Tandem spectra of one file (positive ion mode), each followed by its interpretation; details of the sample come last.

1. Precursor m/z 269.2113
81.0701 (41, C6H9+), 83.0857 (999, C6H11+), 85.0649 (93, C5H9O+), 91.0543 (32), 93.0699 (205, C7H9+), 95.0857 (51, C7H11+), 105.0700 (40), 107.0856 (113, C8H11+), 109.1013 (167, C8H13+), 113.0597 (41, C6H9O2+), 121.1015 (35), 123.1168 (68, C9H15+), 127.0754 (32), 133.1012 (489, C10H13+), 135.1169 (35), 151.1119 (688, C10H15O+), 169.1224 (326, C10H17O2+), 173.1321 (36), 187.1331 (265, C10H19O3+ (C6H10 lost)), 209.0968 (30), 251.1069 (49), 269.2103 (130, C16H29O3+ (precursor))
What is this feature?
Composition C16H29O3+; not identified further. (p = 0.99). Elutes at 9.3 min.

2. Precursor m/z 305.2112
81.0700 (47, C6H9+), 93.0699 (50, C7H9+), 95.0857 (999, C7H11+), 107.0854 (75, C8H11+), 109.1013 (49, C8H13+), 119.0859 (56, C9H11+), 121.0649 (45, C8H9O+), 121.1015 (50, C9H13+), 133.1012 (67, C10H13+), 135.0807 (69, C9H11O+), 135.1169 (46, C10H15+), 145.1014 (55, C11H13+), 157.1010 (63, C12H13+), 161.0965 (68, C11H13O+), 175.1123 (51, C12H15O+), 199.1694 (72), 229.1586 (76, C16H21O+ (C3H8O2 lost)), 245.1904 (43, C17H25O+ (C2H4O2 lost)), 269.1903 (70, C19H25O+ (2 H2O lost)), 287.1648 (61), 287.2009 (250, C19H27O2+ (H2O lost)), 305.2112 (489, C19H29O3+ (precursor))
Which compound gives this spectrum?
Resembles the [M+H]+ spectrum of Isopetasol (CC(C)=C1CC2(C)C(=CC1=O)CCC(O)C2C, m/z 235.1693); the precursor differs by +C4H6O. (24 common, 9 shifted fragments) That gives C19H28O3 ([M+H]+). The link is tentative. Elutes at 9.5 min.

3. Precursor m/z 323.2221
81.0701 (129, C6H9+), 85.0650 (111, C5H9O+), 93.0699 (106, C7H9+), 95.0857 (784, C7H11+), 107.0857 (165, C8H11+), 109.1015 (282, C8H13+), 113.0962 (999, C7H13O+), 115.0754 (288, C6H11O2+), 116.0788 (170), 119.0860 (161, C9H11+), 121.1014 (175, C9H13+), 133.0650 (130, C9H9O+), 133.1014 (151, C10H13+), 141.0913 (175, C8H13O2+), 153.0918 (109, C9H13O2+), 159.1021 (255, C8H15O3+), 165.1276 (114, C11H17O+), 181.1227 (110, C11H17O2+), 200.1736 (112), 287.2010 (279, C19H27O2+ (2 H2O lost)), 305.2113 (165, C19H29O3+ (H2O lost)), 323.2177 (227)
What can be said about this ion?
Composition C19H31O4+; not identified further. (p = 0.99). Elutes at 9.7 min.

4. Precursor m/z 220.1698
88.0219 (13), 91.0543 (8), 105.0700 (183, C8H9+), 117.0704 (9), 119.0857 (289, C9H11+), 124.9084 (8), 128.1071 (7), 147.0808 (13, C10H11O+ (C4H11N lost)), 220.1699 (999, C14H22NO+ (precursor))
Best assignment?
Composition C14H22NO+; not identified further. (p = 1.00). Elutes at 9.3 min.

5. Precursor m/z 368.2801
95.0855 (142, C7H11+), 97.1013 (138, C7H13+), 107.0856 (224, C8H11+), 109.1012 (175, C8H13+), 119.0857 (203, C9H11+), 121.1014 (216, C9H13+), 123.0808 (182, C8H11O+), 135.0807 (148, C9H11O+), 149.0962 (170, C10H13O+), 155.1063 (156, C9H15O2+), 165.0912 (349, C10H13O2+), 172.1334 (253, C9H18NO2+), 173.1174 (137, C9H17O3+), 231.1748 (136), 249.1854 (235, C16H25O2+), 259.1693 (227), 277.1801 (652), 305.2480 (216, C20H33O2+ (CH5NO2 lost)), 315.2318 (246, C21H31O2+ (2 H2O + NH3 lost)), 333.2424 (999, C21H33O3+ (H2O + NH3 lost)), 350.2860 (205), 351.2533 (647, C21H35O4+ (NH3 lost))
What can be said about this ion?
Composition C21H38NO4+; not identified further. (p = 1.00). Elutes at 9.6 min.

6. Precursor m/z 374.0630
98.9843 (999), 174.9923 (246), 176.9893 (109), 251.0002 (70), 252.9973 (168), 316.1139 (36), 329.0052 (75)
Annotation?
Unknown. Elutes at 9.5 min.

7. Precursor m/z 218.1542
109.0649 (23), 118.0651 (31), 119.0492 (999, C8H7O+ (C6H13N lost)), 146.0965 (38), 164.1072 (340, C10H14NO+ (C4H6 lost)), 218.1541 (867, C14H20NO+ (precursor))
Identity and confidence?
C14H20NO+; most likely C14H19NO as [M+H]+. No structure assigned. Likely class: Benzene and substituted derivatives. (p = 0.98). Elutes at 9.5 min.

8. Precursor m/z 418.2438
83.0493 (48, C5H7O+), 101.0598 (206, C5H9O2+), 111.0442 (472, C6H7O2+), 129.0547 (532, C6H9O3+), 147.0653 (308, C6H11O4+), 183.1017 (276, C10H15O3+), 201.1122 (999, C10H17O4+), 255.1593 (59, C14H23O4+), 311.1492 (33), 329.1597 (112, C16H25O7+ (C4H11NO lost)), 401.2173 (300, C20H33O8+ (NH3 lost))
Which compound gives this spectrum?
Composition C20H36NO8+; not identified further. (p = 1.00). Elutes at 9.6 min.

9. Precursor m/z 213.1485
79.0545 (50, C6H7+), 81.0701 (90, C6H9+), 87.0442 (25), 88.0758 (32), 91.0543 (147, C7H7+), 93.0700 (142, C7H9+), 95.0856 (196, C7H11+), 99.0441 (999, C5H7O2+), 103.0391 (237, C4H7O3+), 107.0856 (45, C8H11+), 109.1013 (211, C8H13+), 111.0807 (27), 113.0596 (38), 119.0856 (238, C9H11+ (C3H10O3 lost)), 121.1014 (113, C9H13+ (C3H8O3 lost)), 125.0599 (69, C7H9O2+ (C5H12O lost)), 135.1170 (34), 137.0962 (107, C9H13O+ (C3H8O2 lost)), 141.1275 (31), 151.1120 (51, C10H15O+ (C2H6O2 lost)), 181.1225 (150, C11H17O2+ (CH4O lost)), 213.1484 (792, C12H21O3+ (precursor))
What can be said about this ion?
Composition C12H21O3+; not identified further. (p = 1.00). Elutes at 9.4 min.

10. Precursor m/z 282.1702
81.0701 (86, C6H9+), 83.0858 (189, C6H11+), 93.0702 (77, C7H9+), 95.0857 (77, C7H11+), 97.1013 (621, C7H13+), 107.0858 (243, C8H11+), 109.1013 (106, C8H13+), 121.0288 (78, C7H5O2+), 125.0963 (816, C8H13O+), 135.0805 (134, C9H11O+), 153.0909 (97, C9H13O2+), 171.1018 (581, C9H15O3+), 179.1435 (58, C12H19O+), 189.1123 (999, C9H17O4+ (C6H7N lost)), 219.1376 (78, C14H19O2+ (CH5NO2 lost)), 219.1750 (110), 237.1835 (168), 240.2691 (58), 247.1332 (149, C15H19O3+ (H2O + NH3 lost)), 247.1696 (199), 265.1438 (680, C15H21O4+ (NH3 lost)), 265.1800 (200)
Identity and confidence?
C15H24NO4+; most likely C15H20O4 as [M+NH4]+. No structure assigned. (p = 0.99). Elutes at 9.5 min.

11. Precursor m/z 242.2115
79.0546 (26, C6H7+), 81.0701 (132, C6H9+), 83.0857 (80, C6H11+), 91.0544 (29, C7H7+), 93.0700 (76, C7H9+), 95.0856 (220, C7H11+), 97.0646 (26, C6H9O+), 97.1013 (43, C7H13+), 105.0700 (31, C8H9+), 107.0856 (40, C8H11+), 109.1013 (142, C8H13+), 111.0805 (25, C7H11O+), 119.0856 (55, C9H11+), 133.1012 (77, C10H13+), 147.1169 (46, C11H15+ (C3H13NO2 lost)), 149.1324 (26, C11H17+ (C3H11NO2 lost)), 175.1484 (119, C13H19+ (CH9NO2 lost)), 192.1738 (37), 193.1583 (35, C13H21O+ (CH7NO lost)), 210.1853 (279, C13H24NO+ (CH4O lost)), 225.1853 (94, C14H25O2+ (NH3 lost)), 242.2116 (999, C14H28NO2+ (precursor))
Which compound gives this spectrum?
Composition C14H28NO2+; not identified further. (p = 1.00). Elutes at 9.4 min.

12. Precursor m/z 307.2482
89.0599 (999, C4H9O2+), 93.0699 (77, C7H9+), 95.0856 (97, C7H11+), 105.0336 (701), 107.0703 (70, C4H11O3+), 107.0855 (71, C8H11+), 123.0805 (105, C8H11O+), 133.0860 (481, C6H13O3+), 133.1014 (86, C10H13+), 151.0964 (79, C6H15O4+), 169.1015 (109), 171.1171 (80), 177.1128 (77, C8H17O4+), 187.1123 (93), 195.1230 (620, C8H19O5+), 197.0961 (74), 215.1070 (254), 243.1017 (507), 271.1693 (75), 289.1223 (102), 289.1797 (103), 289.2159 (125)
Best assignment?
C16H35O5+; most likely C16H34O5 as [M+H]+. No structure assigned. Likely class: Organooxygen compounds. (p = 0.99). Elutes at 9.6 min.
Candidates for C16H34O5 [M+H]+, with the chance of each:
CCCCCCCCOCCOCCOCCOCCO: 21%
none of these: 79%

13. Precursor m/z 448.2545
79.0547 (23), 83.0494 (67, C5H7O+), 85.0653 (26), 93.0701 (25), 97.0650 (29), 99.0444 (23), 101.0599 (61, C5H9O2+), 109.1014 (28), 111.0443 (236, C6H7O2+), 119.0854 (24), 129.0547 (73, C6H9O3+), 135.0802 (21), 147.0661 (31), 155.0705 (394, C8H11O3+), 161.0961 (26), 173.0811 (398, C8H13O4+), 179.1074 (48, C11H15O2+), 199.1322 (29), 217.1073 (416, C10H17O5+), 241.1440 (35), 345.1551 (68, C16H25O8+), 431.2282 (999, C21H35O9+ (NH3 lost))
Best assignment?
C21H38NO9+; most likely C21H34O9 as [M+NH4]+. No structure assigned. (p = 0.94). Elutes at 9.5 min.

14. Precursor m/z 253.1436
95.0493 (20), 98.9843 (173), 105.0336 (863, C7H5O+), 131.1068 (40), 153.0911 (29), 163.0755 (999, C10H11O2+ (C4H10O2 lost)), 235.1695 (31)
Identity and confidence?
C14H21O4+; most likely C14H20O4 as [M+H]+. No structure assigned. (p = 0.98). Elutes at 9.5 min.
Candidates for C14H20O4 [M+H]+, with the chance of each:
1-(1-methoxypropan-2-yloxy)propan-2-yl benzoate, COCC(C)OCC(C)OC(=O)c1ccccc1: 9%
3-(3-methoxypropoxy)propyl benzoate, COCCCOCCCOC(=O)c1ccccc1: 7%
2-(2-methoxypropoxy)propyl benzoate, COC(C)COC(C)COC(=O)c1ccccc1: 5%
none of these: 79%

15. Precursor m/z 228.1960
81.0700 (403, C6H9+), 83.0857 (359, C6H11+), 93.0699 (128, C7H9+), 95.0855 (999, C7H11+), 97.0648 (86, C6H9O+), 97.1012 (267, C7H13+), 105.0699 (72, C8H9+), 107.0855 (83, C8H11+), 109.1012 (656, C8H13+), 111.0804 (111, C7H11O+), 119.0855 (199, C9H11+), 123.1168 (83, C9H15+), 133.1011 (247, C10H13+ (C3H13NO2 lost)), 135.1168 (75, C10H15+ (C3H11NO2 lost)), 137.0961 (90), 147.1168 (138, C11H15+ (C2H11NO2 lost)), 149.1325 (77, C11H17+ (C2H9NO2 lost)), 151.1481 (116, C11H19+ (C2H7NO2 lost)), 175.1481 (753, C13H19+ (2 H2O + NH3 lost)), 193.1587 (301, C13H21O+ (H2O + NH3 lost)), 211.1694 (97, C13H23O2+ (NH3 lost)), 228.1960 (141, C13H26NO2+ (precursor))
Annotation?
Composition C13H26NO2+; not identified further. (p = 1.00). Elutes at 9.4 min.

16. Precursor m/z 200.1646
79.0546 (54, C6H7+), 81.0702 (999, C6H9+), 83.0858 (67, C6H11+), 85.0650 (605, C5H9O+), 91.0543 (103, C7H7+), 93.0701 (53, C7H9+), 95.0857 (989, C7H11+), 97.0649 (101, C6H9O+), 99.0805 (123, C6H11O+), 105.0701 (181, C8H9+ (C3H13NO2 lost)), 107.0859 (84, C8H11+ (C3H11NO2 lost)), 119.0857 (176, C9H11+ (C2H11NO2 lost)), 121.1011 (142, C9H13+ (C2H9NO2 lost)), 123.1169 (180, C9H15+ (C2H7NO2 lost)), 128.9508 (173), 137.1326 (112, C10H17+ (CH5NO2 lost)), 146.9614 (67), 147.1169 (652, C11H15+ (2 H2O + NH3 lost)), 165.1277 (450, C11H17O+ (H2O + NH3 lost)), 171.1809 (55), 183.1382 (263, C11H19O2+ (NH3 lost)), 200.1648 (141, C11H22NO2+ (precursor))
What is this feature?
Composition C11H22NO2+; not identified further. (p = 0.96). Elutes at 9.6 min.

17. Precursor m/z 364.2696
80.9480 (52), 81.0701 (84, C6H9+), 87.0444 (64, C4H7O2+), 97.0653 (50, C6H9O+), 101.0599 (70, C5H9O2+), 109.1015 (68, C8H13+), 111.0444 (148, C6H7O2+), 115.0754 (93, C6H11O2+), 115.1118 (200, C7H15O+), 117.0911 (98, C6H13O2+), 125.0969 (73, C8H13O+), 129.0549 (78, C6H9O3+), 131.0861 (50, C10H11+), 173.1540 (434, C10H21O2+), 187.0967 (999, C9H15O4+), 191.1643 (129, C10H23O3+), 199.1324 (47, C11H19O3+), 229.1441 (127), 301.1793 (74), 323.1629 (47), 329.1769 (70), 347.1864 (114)
Identity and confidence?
C18H38NO6+; most likely C18H34O6 as [M+NH4]+. No structure assigned. (p = 0.91). Elutes at 9.3 min.

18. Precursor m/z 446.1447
107.0857 (54, C8H11+), 131.0856 (63, C10H11+), 149.0235 (110, C8H5O3+), 149.0963 (109, C10H13O+), 167.1069 (81, C10H15O2+), 175.0388 (24), 193.0498 (152, C10H9O4+), 277.0090 (25), 295.0197 (49), 341.0660 (94, C18H13O7+), 359.0767 (51, C18H15O8+ (C4H9NO lost)), 385.0924 (326, C20H17O8+ (C2H7NO lost)), 429.1185 (999, C22H21O9+ (NH3 lost))
What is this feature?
C22H24NO9+; most likely C22H20O9 as [M+NH4]+. No structure assigned. (p = 0.98). Elutes at 9.7 min.
Candidates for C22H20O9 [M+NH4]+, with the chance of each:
O=C1OCCOCCOC(=O)c2ccc(cc2)C(=O)OCCOC(=O)c2ccc1cc2: 26%
O=C1OCCOCCOC(=O)c2cccc(c2)C(=O)OCCOC(=O)c2cccc1c2: 12%
O=C1OCCOCCOC(=O)c2ccccc2C(=O)OCCOC(=O)c2ccccc21: 9%
none of these: 53%

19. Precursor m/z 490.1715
149.0234 (360, C8H5O3+), 175.0390 (21), 193.0495 (338, C10H9O4+), 341.0656 (32), 385.0918 (106, C20H17O8+), 403.1025 (245, C20H19O9+ (C4H9NO lost)), 429.1180 (523, C22H21O9+ (C2H7NO lost)), 473.1443 (999, C24H25O10+ (NH3 lost))
Annotation?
C24H28NO10+; most likely C24H24O10 as [M+NH4]+. No structure assigned. (p = 0.97). Elutes at 9.6 min.
Candidates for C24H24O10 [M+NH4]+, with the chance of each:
O=C1OCCOCCOC(=O)c2ccc(cc2)C(=O)OCCOCCOC(=O)c2ccc1cc2: 22%
O=C1OCCOCCOC(=O)c2cccc(c2)C(=O)OCCOCCOC(=O)c2cccc1c2: 13%
O=C1OCCOCCOC(=O)c2ccccc2C(=O)OCCOCCOC(=O)c2ccccc21: 5%
none of these: 60%

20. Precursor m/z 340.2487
93.0701 (76, C7H9+), 95.0857 (999, C7H11+), 107.0857 (63, C8H11+), 109.1014 (101, C8H13+), 113.0962 (232, C7H13O+), 119.0860 (49, C9H11+), 121.1014 (116, C9H13+), 133.1010 (63, C10H13+), 135.0808 (63, C9H11O+), 135.1171 (80, C10H15+), 137.0964 (49, C9H13O+), 141.0915 (60, C8H13O2+), 161.0962 (85, C11H13O+), 163.1122 (50, C11H15O+), 181.1225 (142, C11H17O2+), 209.1176 (139, C12H17O3+), 229.1400 (104), 229.1599 (68, C16H21O+), 259.2061 (52, C18H27O+ (CH7NO3 lost)), 277.2166 (65, C18H29O2+ (CH5NO2 lost)), 287.2010 (352, C19H27O2+ (2 H2O + NH3 lost)), 305.2115 (830, C19H29O3+ (H2O + NH3 lost))
Annotation?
Composition C19H34NO4+; not identified further. (p = 1.00). Elutes at 9.6 min.

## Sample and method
Source given for the study: environmental samples
Instrument: Q Exactive
Material: reef water dissolved organic matter
Setting: coral reef
Title: Moorea2021 Diel PearlJam Recharge
Tags: Coral reefs, DOM
